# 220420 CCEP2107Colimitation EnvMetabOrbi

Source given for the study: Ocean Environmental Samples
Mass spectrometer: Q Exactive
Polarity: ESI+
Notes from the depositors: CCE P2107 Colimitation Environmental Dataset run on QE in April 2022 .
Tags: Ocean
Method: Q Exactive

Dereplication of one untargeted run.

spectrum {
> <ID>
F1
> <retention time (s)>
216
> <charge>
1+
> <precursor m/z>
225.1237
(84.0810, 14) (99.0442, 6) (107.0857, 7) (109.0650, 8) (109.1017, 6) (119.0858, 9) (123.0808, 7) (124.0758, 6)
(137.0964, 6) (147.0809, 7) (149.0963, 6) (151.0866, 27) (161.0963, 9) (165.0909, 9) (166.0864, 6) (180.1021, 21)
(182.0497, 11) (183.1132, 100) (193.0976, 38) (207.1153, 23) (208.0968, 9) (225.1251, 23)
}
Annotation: Ion C11H17N2O3+, likely [M+H]+ of C11H16N2O3; structure open. Estimated probability 0.84.
Peak formulas, by exact mass: 84.0810 C5H10N+; 99.0442 C5H7O2+; 107.0857 C8H11+; 109.0650 C7H9O+; 109.1017 C8H13+; 119.0858 C9H11+; 123.0808 C8H11O+; 124.0758 C7H10NO+; 137.0964 C9H13O+ (loss of C2H4N2O2); 147.0809 C10H11O+ (loss of CH6N2O2); 149.0963 C10H13O+ (loss of CH4N2O2); 151.0866 C8H11N2O+ (loss of C3H6O2); 165.0909 C10H13O2+ (loss of CH4N2O); 166.0864 C9H12NO2+ (loss of C2H5NO); 180.1021 C10H14NO2+ (loss of CH3NO); 183.1132 C9H15N2O2+ (loss of C2H2O); 193.0976 C10H13N2O2+ (loss of CH4O); 208.0968 C11H14NO3+ (loss of NH3); 225.1251 precursor

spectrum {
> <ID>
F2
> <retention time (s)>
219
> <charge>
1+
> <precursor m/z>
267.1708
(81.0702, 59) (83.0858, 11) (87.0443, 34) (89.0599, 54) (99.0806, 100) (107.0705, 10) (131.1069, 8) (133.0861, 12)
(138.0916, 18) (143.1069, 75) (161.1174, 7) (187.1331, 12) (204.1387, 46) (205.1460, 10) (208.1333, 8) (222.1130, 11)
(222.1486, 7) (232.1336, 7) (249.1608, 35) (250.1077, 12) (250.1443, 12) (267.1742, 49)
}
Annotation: The ion is C14H23N2O3+. Estimated probability 0.99.
Peak formulas, by exact mass: 81.0702 C6H9+; 83.0858 C6H11+; 87.0443 C4H7O2+; 99.0806 C6H11O+; 107.0705 C4H11O3+; 131.1069 C7H15O2+; 138.0916 C8H12NO+; 143.1069 C8H15O2+; 161.1174 C8H17O3+; 187.1331 C10H19O3+ (loss of C4H4N2); 204.1387 C13H18NO+ (loss of CH5NO2); 205.1460 C13H19NO+•; 208.1333 C12H18NO2+ (loss of C2H5NO); 222.1130 C12H16NO3+ (loss of C2H7N); 222.1486 C13H20NO2+ (loss of CH3NO); 232.1336 C14H18NO2+ (loss of H2O + NH3); 249.1608 C14H21N2O2+ (loss of H2O); 250.1443 C14H20NO3+ (loss of NH3)

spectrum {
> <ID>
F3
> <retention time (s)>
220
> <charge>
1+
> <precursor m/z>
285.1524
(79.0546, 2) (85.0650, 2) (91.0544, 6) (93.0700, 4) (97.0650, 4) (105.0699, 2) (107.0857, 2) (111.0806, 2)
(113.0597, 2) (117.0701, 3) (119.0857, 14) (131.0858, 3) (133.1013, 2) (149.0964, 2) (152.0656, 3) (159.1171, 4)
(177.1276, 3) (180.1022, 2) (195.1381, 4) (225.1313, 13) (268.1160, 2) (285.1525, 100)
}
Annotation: Ion formula probably C15H25O3S+. Estimated probability 0.85.
Peak formulas, by exact mass: 79.0546 C6H7+; 85.0650 C5H9O+; 91.0544 C7H7+; 93.0700 C7H9+; 97.0650 C6H9O+; 105.0699 C8H9+; 107.0857 C8H11+; 111.0806 C7H11O+; 113.0597 C6H9O2+; 117.0701 C9H9+; 119.0857 C9H11+; 131.0858 C10H11+; 133.1013 C10H13+; 149.0964 C10H13O+; 152.0656 C9H12S+•; 159.1171 C12H15+; 177.1276 C12H17O+; 195.1381 C12H19O2+ (loss of C3H6OS); 225.1313 C13H21OS+ (loss of C2H4O2); 285.1525 precursor

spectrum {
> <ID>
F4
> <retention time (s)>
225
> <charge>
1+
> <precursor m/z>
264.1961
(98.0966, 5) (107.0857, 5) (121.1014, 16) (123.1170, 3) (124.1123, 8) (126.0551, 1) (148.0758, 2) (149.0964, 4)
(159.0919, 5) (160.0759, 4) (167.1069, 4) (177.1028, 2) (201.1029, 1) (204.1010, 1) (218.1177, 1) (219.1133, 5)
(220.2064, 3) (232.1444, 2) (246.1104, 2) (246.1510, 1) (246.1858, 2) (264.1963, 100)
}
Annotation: The ion is C16H26NO2+. Estimated probability 1.00.
Peak formulas, by exact mass: 98.0966 C6H12N+; 107.0857 C8H11+; 121.1014 C9H13+; 123.1170 C9H15+; 124.1123 C8H14N+; 126.0551 C6H8NO2+; 148.0758 C9H10NO+; 149.0964 C10H13O+; 167.1069 C10H15O2+ (loss of C6H11N); 220.2064 C15H26N+ (loss of CO2); 246.1858 C16H24NO+ (loss of H2O); 264.1963 precursor

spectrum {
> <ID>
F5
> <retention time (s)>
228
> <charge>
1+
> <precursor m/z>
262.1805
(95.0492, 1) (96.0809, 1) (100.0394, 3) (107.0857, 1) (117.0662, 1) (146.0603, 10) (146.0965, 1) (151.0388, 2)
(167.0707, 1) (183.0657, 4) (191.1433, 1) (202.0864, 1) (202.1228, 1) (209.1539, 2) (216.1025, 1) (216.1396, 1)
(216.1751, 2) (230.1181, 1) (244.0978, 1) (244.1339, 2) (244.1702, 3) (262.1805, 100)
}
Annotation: The ion is C16H24NO2+. Estimated probability 0.97.
Peak formulas, by exact mass: 95.0492 C6H7O+; 96.0809 C6H10N+; 100.0394 C4H6NO2+; 107.0857 C8H11+; 146.0603 C9H8NO+; 146.0965 C10H12N+; 191.1433 C13H19O+ (loss of C3H5NO); 202.1228 C13H16NO+ (loss of C3H8O); 209.1539 C13H21O2+ (loss of C3H3N); 216.1751 C15H22N+ (loss of CH2O2); 244.1702 C16H22NO+ (loss of H2O); 262.1805 precursor

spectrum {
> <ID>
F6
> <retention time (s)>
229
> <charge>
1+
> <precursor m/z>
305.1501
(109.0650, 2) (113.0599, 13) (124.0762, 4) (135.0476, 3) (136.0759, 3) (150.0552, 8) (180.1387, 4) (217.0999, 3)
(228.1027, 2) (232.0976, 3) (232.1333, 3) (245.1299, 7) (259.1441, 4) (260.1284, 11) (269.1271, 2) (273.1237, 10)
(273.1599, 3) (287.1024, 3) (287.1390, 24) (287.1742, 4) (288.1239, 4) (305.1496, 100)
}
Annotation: Ion C16H21N2O4+, likely [M+H]+ of C16H20N2O4; structure open. Estimated probability 0.83.
Peak formulas, by exact mass: 109.0650 C7H9O+; 113.0599 C6H9O2+; 124.0762 C7H10NO+; 136.0759 C8H10NO+; 150.0552 C8H8NO2+; 180.1387 C11H18NO+; 228.1027 C14H14NO2+ (loss of C2H7NO2); 232.0976 C13H14NO3+ (loss of C3H7NO); 232.1333 C14H18NO2+ (loss of C2H3NO2); 259.1441 C15H19N2O2+ (loss of CH2O2); 260.1284 C15H18NO3+ (loss of CH3NO); 273.1237 C15H17N2O3+ (loss of CH4O); 287.1390 C16H19N2O3+ (loss of H2O); 288.1239 C16H18NO4+ (loss of NH3); 305.1496 precursor

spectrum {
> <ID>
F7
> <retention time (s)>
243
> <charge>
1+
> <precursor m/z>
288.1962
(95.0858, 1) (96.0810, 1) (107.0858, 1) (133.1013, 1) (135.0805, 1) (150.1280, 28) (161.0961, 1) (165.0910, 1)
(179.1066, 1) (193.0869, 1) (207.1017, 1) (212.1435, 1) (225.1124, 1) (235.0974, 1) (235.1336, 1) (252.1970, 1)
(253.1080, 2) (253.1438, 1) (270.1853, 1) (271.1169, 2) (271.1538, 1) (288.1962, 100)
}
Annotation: The ion is C18H26NO2+. Estimated probability 0.98.
Peak formulas, by exact mass: 150.1280 C10H16N+; 212.1435 C15H18N+ (loss of C3H8O2); 288.1962 precursor

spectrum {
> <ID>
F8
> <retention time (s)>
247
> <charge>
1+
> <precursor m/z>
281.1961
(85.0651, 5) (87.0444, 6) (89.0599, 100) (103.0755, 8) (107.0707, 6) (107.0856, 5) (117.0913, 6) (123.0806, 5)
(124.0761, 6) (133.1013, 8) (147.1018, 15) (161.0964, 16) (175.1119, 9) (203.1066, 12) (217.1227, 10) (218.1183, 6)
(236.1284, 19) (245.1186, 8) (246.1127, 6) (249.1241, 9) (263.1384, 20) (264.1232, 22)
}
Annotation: Ion C13H29O6+, likely [M+H]+ of C13H28O6; structure open. Estimated probability 0.94.
Peak formulas, by exact mass: 85.0651 C5H9O+; 87.0444 C4H7O2+; 89.0599 C4H9O2+; 103.0755 C5H11O2+; 107.0707 C4H11O3+; 107.0856 C8H11+; 117.0913 C6H13O2+; 123.0806 C8H11O+; 133.1013 C10H13+; 147.1018 C7H15O3+

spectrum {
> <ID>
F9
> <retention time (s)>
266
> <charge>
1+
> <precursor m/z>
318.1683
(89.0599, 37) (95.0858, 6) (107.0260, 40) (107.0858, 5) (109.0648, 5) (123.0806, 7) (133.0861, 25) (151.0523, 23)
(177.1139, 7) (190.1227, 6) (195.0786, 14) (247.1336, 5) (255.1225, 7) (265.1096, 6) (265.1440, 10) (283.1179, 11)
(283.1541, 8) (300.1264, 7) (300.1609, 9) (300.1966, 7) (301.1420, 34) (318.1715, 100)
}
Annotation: The ion is C12H29ClNO6+. Estimated probability 0.92.
Peak formulas, by exact mass: 89.0599 C4H9O2+; 95.0858 C7H11+; 107.0260 C4H8ClO+; 107.0858 C8H11+; 109.0648 C7H9O+; 123.0806 C8H11O+; 133.0861 C6H13O3+; 151.0523 C6H12ClO2+; 301.1420 C12H26ClO6+ (loss of NH3); 318.1715 precursor

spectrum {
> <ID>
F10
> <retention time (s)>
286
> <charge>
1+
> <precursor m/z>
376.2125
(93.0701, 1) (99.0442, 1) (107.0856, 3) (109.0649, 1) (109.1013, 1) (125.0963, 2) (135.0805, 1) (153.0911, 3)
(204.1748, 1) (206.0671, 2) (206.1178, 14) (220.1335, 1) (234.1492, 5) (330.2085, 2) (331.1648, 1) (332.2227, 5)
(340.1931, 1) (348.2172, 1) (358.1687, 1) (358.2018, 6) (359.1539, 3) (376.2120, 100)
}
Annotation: Ion C21H30NO5+, likely [M+H]+ of C21H29NO5; structure open. Estimated probability 0.87.
Peak formulas, by exact mass: 93.0701 C7H9+; 99.0442 C5H7O2+; 107.0856 C8H11+; 109.0649 C7H9O+; 109.1013 C8H13+; 125.0963 C8H13O+; 135.0805 C9H11O+; 153.0911 C9H13O2+; 204.1748 C14H22N+; 206.1178 C12H16NO2+; 220.1335 C13H18NO2+; 234.1492 C14H20NO2+; 332.2227 C20H30NO3+ (loss of CO2); 348.2172 C20H30NO4+ (loss of CO); 358.2018 C21H28NO4+ (loss of H2O); 376.2120 precursor
Chance of each structure for C21H29NO5 [M+H]+: CCC1C2C(CCCN3C(C4CCC(=O)O4)CCC23)OC12C=C(C)C(=O)O2 (0.27); other (0.73)

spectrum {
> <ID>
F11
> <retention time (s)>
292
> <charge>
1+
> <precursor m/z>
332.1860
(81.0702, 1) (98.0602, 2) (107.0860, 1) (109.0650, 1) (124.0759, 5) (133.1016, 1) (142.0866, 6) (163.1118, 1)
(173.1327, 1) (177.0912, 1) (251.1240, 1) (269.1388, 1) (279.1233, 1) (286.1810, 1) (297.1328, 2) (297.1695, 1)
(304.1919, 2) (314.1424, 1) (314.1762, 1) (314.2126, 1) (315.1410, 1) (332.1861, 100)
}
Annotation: The ion is C19H26NO4+. Estimated probability 0.99.
Peak formulas, by exact mass: 81.0702 C6H9+; 98.0602 C5H8NO+; 107.0860 C8H11+; 109.0650 C7H9O+; 124.0759 C7H10NO+; 133.1016 C10H13+; 142.0866 C7H12NO2+; 163.1118 C11H15O+; 173.1327 C13H17+; 177.0912 C11H13O2+; 286.1810 C18H24NO2+ (loss of CH2O2); 304.1919 C18H26NO3+ (loss of CO); 314.1762 C19H24NO3+ (loss of H2O); 332.1861 precursor

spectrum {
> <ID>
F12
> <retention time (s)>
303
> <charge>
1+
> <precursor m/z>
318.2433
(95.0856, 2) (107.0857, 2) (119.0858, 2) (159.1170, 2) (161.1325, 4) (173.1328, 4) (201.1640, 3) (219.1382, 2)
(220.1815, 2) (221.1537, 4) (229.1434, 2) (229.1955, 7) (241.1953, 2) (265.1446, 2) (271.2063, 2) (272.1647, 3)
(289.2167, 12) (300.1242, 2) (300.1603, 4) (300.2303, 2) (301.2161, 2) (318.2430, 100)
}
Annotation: The ion is C20H32NO2+. Estimated probability 0.99.
Peak formulas, by exact mass: 95.0856 C7H11+; 107.0857 C8H11+; 119.0858 C9H11+; 159.1170 C12H15+; 161.1325 C12H17+; 173.1328 C13H17+; 201.1640 C15H21+; 219.1382 C14H19O2+ (loss of C6H13N); 220.1815 C15H24O+•; 221.1537 C14H21O2+ (loss of C6H11N); 229.1955 C17H25+ (loss of C3H7NO2); 241.1953 C18H25+ (loss of C2H7NO2); 271.2063 C19H27O+ (loss of CH5NO); 289.2167 C19H29O2+ (loss of CH3N); 301.2161 C20H29O2+ (loss of NH3); 318.2430 precursor

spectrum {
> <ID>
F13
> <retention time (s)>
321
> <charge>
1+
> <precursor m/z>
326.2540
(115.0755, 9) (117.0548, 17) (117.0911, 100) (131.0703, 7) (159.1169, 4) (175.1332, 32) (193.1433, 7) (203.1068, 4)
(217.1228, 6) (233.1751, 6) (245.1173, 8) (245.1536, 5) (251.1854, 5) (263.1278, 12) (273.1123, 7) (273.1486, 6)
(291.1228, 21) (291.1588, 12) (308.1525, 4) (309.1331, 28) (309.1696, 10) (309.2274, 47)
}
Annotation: Ion C15H36NO6+, likely [M+NH4]+ of C15H32O6; structure open. Likely class: Organooxygen compounds. Estimated probability 0.98.
Peak formulas, by exact mass: 115.0755 C6H11O2+; 117.0548 C5H9O3+; 117.0911 C6H13O2+; 131.0703 C6H11O3+; 175.1332 C9H19O3+; 193.1433 C9H21O4+; 233.1751 C12H25O4+ (loss of C3H11NO2); 251.1854 C12H27O5+ (loss of C3H9NO); 309.2274 C15H33O6+ (loss of NH3)

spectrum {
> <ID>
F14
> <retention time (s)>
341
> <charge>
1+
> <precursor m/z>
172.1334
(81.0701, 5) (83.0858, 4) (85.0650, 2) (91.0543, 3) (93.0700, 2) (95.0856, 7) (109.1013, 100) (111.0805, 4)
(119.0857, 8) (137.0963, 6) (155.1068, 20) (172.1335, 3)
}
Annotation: Ion C9H18NO2+, likely [M+NH4]+ of C9H14O2; structure open. Estimated probability 0.83.
Peak formulas, by exact mass: 81.0701 C6H9+ (loss of C3H9NO2); 83.0858 C6H11+ (loss of C3H7NO2); 95.0856 C7H11+ (loss of C2H7NO2); 109.1013 C8H13+ (loss of CH5NO2); 111.0805 C7H11O+ (loss of C2H7NO); 119.0857 C9H11+ (loss of 2 H2O + NH3); 137.0963 C9H13O+ (loss of H2O + NH3); 155.1068 C9H15O2+ (loss of NH3); 172.1335 precursor

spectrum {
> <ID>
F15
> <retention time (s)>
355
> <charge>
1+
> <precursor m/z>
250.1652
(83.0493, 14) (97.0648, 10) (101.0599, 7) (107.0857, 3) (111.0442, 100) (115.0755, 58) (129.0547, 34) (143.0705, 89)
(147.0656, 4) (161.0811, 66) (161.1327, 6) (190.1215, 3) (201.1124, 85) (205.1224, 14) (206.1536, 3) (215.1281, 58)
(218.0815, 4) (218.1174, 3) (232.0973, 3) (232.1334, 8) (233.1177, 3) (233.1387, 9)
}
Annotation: Ion C11H24NO5+, likely [M+NH4]+ of C11H20O5; structure open. Estimated probability 0.94.
Peak formulas, by exact mass: 83.0493 C5H7O+; 97.0648 C6H9O+; 101.0599 C5H9O2+; 111.0442 C6H7O2+; 115.0755 C6H11O2+; 129.0547 C6H9O3+; 161.0811 C7H13O4+ (loss of C4H11NO); 201.1124 C10H17O4+ (loss of CH7NO); 215.1281 C11H19O4+ (loss of H2O + NH3); 233.1387 C11H21O5+ (loss of NH3)
Chance of each structure for C11H20O5 [M+NH4]+: 7-(4-hydroxybutoxy)-7-oxoheptanoic acid, O=C(O)CCCCCC(=O)OCCCCO (0.11); 6-O-(4-hydroxybutyl) 1-O-methyl hexanedioate, COC(=O)CCCCC(=O)OCCCCO (0.08); other (0.81)

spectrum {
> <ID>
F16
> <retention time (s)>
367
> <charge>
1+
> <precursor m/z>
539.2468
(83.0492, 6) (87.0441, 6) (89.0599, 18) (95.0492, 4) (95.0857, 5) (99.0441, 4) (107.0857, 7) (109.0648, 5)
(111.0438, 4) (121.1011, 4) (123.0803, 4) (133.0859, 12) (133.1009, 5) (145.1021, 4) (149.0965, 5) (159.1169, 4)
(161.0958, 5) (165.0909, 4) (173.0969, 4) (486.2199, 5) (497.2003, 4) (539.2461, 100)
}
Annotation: Ion C25H40NaO11+, likely [M+Na]+ of C25H40O11; structure open. This ion alone may not settle the call. Estimated probability 0.91.
Peak formulas, by exact mass: 83.0492 C5H7O+; 87.0441 C4H7O2+; 89.0599 C4H9O2+; 95.0492 C6H7O+; 95.0857 C7H11+; 99.0441 C5H7O2+; 107.0857 C8H11+; 109.0648 C7H9O+; 111.0438 C6H7O2+; 121.1011 C9H13+; 123.0803 C8H11O+; 133.0859 C6H13O3+; 133.1009 C10H13+; 145.1021 C11H13+; 149.0965 C10H13O+; 159.1169 C12H15+; 161.0958 C11H13O+; 165.0909 C10H13O2+; 173.0969 C12H13O+; 497.2003 C22H34NaO11+ (loss of C3H6); 539.2461 precursor

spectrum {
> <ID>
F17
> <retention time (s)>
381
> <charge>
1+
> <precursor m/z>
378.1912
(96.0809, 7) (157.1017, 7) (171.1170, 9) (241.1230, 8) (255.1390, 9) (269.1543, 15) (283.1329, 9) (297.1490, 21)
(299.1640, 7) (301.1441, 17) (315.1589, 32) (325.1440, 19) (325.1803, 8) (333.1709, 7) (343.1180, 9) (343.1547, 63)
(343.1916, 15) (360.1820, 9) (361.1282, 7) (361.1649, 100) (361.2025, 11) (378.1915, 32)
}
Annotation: The ion is C20H28NO6+. Estimated probability 1.00.
Peak formulas, by exact mass: 157.1017 C12H13+; 171.1170 C13H15+; 241.1230 C16H17O2+; 255.1390 C17H19O2+; 269.1543 C18H21O2+; 283.1329 C18H19O3+ (loss of C2H9NO3); 297.1490 C19H21O3+ (loss of CH7NO3); 299.1640 C19H23O3+ (loss of CH5NO3); 301.1441 C18H21O4+ (loss of C2H7NO2); 315.1589 C19H23O4+ (loss of CH5NO2); 325.1440 C20H21O4+ (loss of 2 H2O + NH3); 333.1709 C19H25O5+ (loss of CH3NO); 343.1547 C20H23O5+ (loss of H2O + NH3); 360.1820 C20H26NO5+ (loss of H2O); 361.1649 C20H25O6+ (loss of NH3); 378.1915 precursor

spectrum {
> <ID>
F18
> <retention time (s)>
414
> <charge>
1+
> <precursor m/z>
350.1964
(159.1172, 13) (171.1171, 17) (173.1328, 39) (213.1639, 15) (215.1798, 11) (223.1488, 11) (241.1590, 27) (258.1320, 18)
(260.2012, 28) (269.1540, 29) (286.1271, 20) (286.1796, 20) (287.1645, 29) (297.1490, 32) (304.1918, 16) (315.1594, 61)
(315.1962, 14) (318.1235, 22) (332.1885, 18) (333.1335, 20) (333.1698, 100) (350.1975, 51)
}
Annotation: The ion is C19H28NO5+. Estimated probability 0.99.
Peak formulas, by exact mass: 159.1172 C12H15+; 171.1171 C13H15+; 173.1328 C13H17+; 213.1639 C16H21+; 215.1798 C16H23+; 223.1488 C17H19+; 241.1590 C17H21O+; 260.2012 C17H26NO+ (loss of C2H2O4); 269.1540 C18H21O2+ (loss of CH7NO3); 286.1796 C18H24NO2+ (loss of CH2O2 + H2O); 287.1645 C18H23O3+ (loss of CH5NO2); 297.1490 C19H21O3+ (loss of 2 H2O + NH3); 304.1918 C18H26NO3+ (loss of CH2O2); 315.1594 C19H23O4+ (loss of H2O + NH3); 333.1698 C19H25O5+ (loss of NH3); 350.1975 precursor

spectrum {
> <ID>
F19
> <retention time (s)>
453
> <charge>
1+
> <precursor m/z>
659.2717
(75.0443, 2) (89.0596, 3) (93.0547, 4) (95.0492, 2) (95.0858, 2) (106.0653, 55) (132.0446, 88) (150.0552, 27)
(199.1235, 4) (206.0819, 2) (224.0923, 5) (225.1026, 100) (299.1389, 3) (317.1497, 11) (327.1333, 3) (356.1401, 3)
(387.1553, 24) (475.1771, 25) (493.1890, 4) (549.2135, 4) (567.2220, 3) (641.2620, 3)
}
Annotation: Ion C35H39N4O9+, likely [M+H]+ of C35H38N4O9; structure open. Estimated probability 0.91.
Peak formulas, by exact mass: 93.0547 C3H9O3+; 106.0653 C7H8N+; 132.0446 C8H6NO+; 150.0552 C8H8NO2+; 199.1235 C13H15N2+; 224.0923 C11H14NO4+; 225.1026 C14H13N2O+; 317.1497 C17H21N2O4+; 387.1553 C20H23N2O6+; 475.1771 C28H27O7+
Chance of each structure for C35H38N4O9 [M+H]+: O=C(Nc1ccc(Cc2ccc(NC(=O)OCC(O)CO)cc2)cc1)Nc1ccc(Cc2ccc(NC(=O)OCC(O)CO)cc2)cc1 (in silico) (0.20); other (0.80)

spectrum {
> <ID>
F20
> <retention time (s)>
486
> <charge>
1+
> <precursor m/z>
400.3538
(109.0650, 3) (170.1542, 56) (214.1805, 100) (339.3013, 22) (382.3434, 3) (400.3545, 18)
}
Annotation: Ion C22H46N3O3+, likely [M+H]+ of C22H45N3O3; structure open. Estimated probability 0.96.
Peak formulas, by exact mass: 170.1542 C10H20NO+; 214.1805 C12H24NO2+; 339.3013 C20H39N2O2+ (loss of C2H7NO); 400.3545 precursor
Chance of each structure for C22H45N3O3 [M+H]+: CCCCCCCC(=O)NCCN(CCO)CCNC(=O)CCCCCCC (0.21); CCCCCCCC(=O)NCCNCCN(CCO)C(=O)CCCCCCC (in silico) (0.03); other (0.76)

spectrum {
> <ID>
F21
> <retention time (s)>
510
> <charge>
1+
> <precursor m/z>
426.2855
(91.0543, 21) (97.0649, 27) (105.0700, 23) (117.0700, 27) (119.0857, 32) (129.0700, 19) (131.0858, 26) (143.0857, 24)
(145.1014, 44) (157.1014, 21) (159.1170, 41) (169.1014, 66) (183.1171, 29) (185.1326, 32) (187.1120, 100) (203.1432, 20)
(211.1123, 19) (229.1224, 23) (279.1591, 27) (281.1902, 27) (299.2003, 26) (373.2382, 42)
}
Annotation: The ion is C23H40NO6+. Estimated probability 1.00.
Peak formulas, by exact mass: 91.0543 C7H7+; 97.0649 C6H9O+; 105.0700 C8H9+; 117.0700 C9H9+; 119.0857 C9H11+; 129.0700 C10H9+; 131.0858 C10H11+; 143.0857 C11H11+; 145.1014 C11H13+; 157.1014 C12H13+; 159.1170 C12H15+; 169.1014 C13H13+; 183.1171 C14H15+; 185.1326 C14H17+; 187.1120 C13H15O+; 203.1432 C14H19O+; 211.1123 C15H15O+; 229.1224 C15H17O2+; 279.1591 C16H23O4+; 281.1902 C20H25O+; 299.2003 C20H27O2+; 373.2382 C23H33O4+ (loss of 2 H2O + NH3)

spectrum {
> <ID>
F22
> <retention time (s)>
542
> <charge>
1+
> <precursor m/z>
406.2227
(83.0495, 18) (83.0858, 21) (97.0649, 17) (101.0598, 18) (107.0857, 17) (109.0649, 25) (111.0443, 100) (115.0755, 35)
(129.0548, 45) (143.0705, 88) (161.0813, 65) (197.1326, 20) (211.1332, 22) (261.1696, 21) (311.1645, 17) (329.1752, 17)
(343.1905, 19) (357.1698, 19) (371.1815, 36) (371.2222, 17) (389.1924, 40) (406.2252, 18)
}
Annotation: Ion C22H32NO6+, likely [M+NH4]+ of C22H28O6; structure open. Estimated probability 0.95.
Peak formulas, by exact mass: 83.0495 C5H7O+; 83.0858 C6H11+; 97.0649 C6H9O+; 101.0598 C5H9O2+; 107.0857 C8H11+; 109.0649 C7H9O+; 111.0443 C6H7O2+; 115.0755 C6H11O2+; 129.0548 C6H9O3+; 143.0705 C7H11O3+; 161.0813 C7H13O4+; 197.1326 C15H17+; 211.1332 C12H19O3+; 261.1696 C13H25O5+; 311.1645 C20H23O3+ (loss of C2H9NO3); 329.1752 C20H25O4+ (loss of C2H7NO2); 343.1905 C21H27O4+ (loss of CH5NO2); 357.1698 C21H25O5+ (loss of CH7NO); 406.2252 precursor

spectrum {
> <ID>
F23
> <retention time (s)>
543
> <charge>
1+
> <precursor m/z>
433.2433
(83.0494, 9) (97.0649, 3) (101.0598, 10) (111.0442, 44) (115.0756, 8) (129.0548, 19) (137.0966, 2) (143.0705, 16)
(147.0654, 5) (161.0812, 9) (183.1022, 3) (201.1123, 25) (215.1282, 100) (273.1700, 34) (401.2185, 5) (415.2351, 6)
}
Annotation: Ion C21H37O9+, likely [M+H]+ of C21H36O9; structure open. Estimated probability 0.92.
Peak formulas, by exact mass: 83.0494 C5H7O+; 101.0598 C5H9O2+; 111.0442 C6H7O2+; 115.0756 C6H11O2+; 129.0548 C6H9O3+; 143.0705 C7H11O3+; 147.0654 C6H11O4+; 161.0812 C7H13O4+; 201.1123 C10H17O4+; 215.1282 C11H19O4+; 273.1700 C14H25O5+; 401.2185 C20H33O8+ (loss of CH4O)

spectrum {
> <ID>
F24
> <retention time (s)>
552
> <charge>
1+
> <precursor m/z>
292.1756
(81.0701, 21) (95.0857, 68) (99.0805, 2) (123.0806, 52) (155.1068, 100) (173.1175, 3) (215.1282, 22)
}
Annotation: The ion is C13H26NO6+. Estimated probability 1.00.
Peak formulas, by exact mass: 81.0701 C6H9+; 95.0857 C7H11+; 123.0806 C8H11O+; 155.1068 C9H15O2+; 215.1282 C11H19O4+ (loss of C2H7NO2)

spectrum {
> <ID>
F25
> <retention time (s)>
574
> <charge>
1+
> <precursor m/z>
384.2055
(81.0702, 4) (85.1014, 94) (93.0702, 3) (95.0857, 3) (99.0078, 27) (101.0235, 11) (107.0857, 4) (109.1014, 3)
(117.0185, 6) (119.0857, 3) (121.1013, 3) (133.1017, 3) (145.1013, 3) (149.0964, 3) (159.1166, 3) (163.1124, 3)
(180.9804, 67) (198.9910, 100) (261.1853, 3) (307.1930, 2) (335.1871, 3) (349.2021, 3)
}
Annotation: Ion C16H34NO7S+, likely [M+NH4]+ of C16H30O7S; structure open. Estimated probability 0.97.
Peak formulas, by exact mass: 81.0702 C6H9+; 85.1014 C6H13+; 99.0078 C4H3O3+; 101.0235 C4H5O3+; 117.0185 C4H5O4+; 180.9804 C4H5O6S+; 198.9910 C4H7O7S+
Chance of each structure for C16H30O7S [M+NH4]+: 1,4-di(hexan-2-yloxy)-1,4-dioxobutane-2-sulfonic acid, CCCCC(C)OC(=O)CC(C(=O)OC(C)CCCC)S(=O)(=O)O (0.06); CC(C)CC(C)OC(=O)CC(C(=O)OC(C)CC(C)C)S(=O)(=O)O (0.05); 1,4-bis(2-ethylbutoxy)-1,4-dioxobutane-2-sulfonic acid, CCC(CC)COC(=O)CC(C(=O)OCC(CC)CC)S(=O)(=O)O (0.04); 1,4-dihexoxy-1,4-dioxobutane-2-sulfonic acid, CCCCCCOC(=O)CC(C(=O)OCCCCCC)S(=O)(=O)O (0.03); CC(OC(=O)CC(C(=O)OC(C)C(C)(C)C)S(=O)(=O)O)C(C)(C)C (0.03); other (0.79)
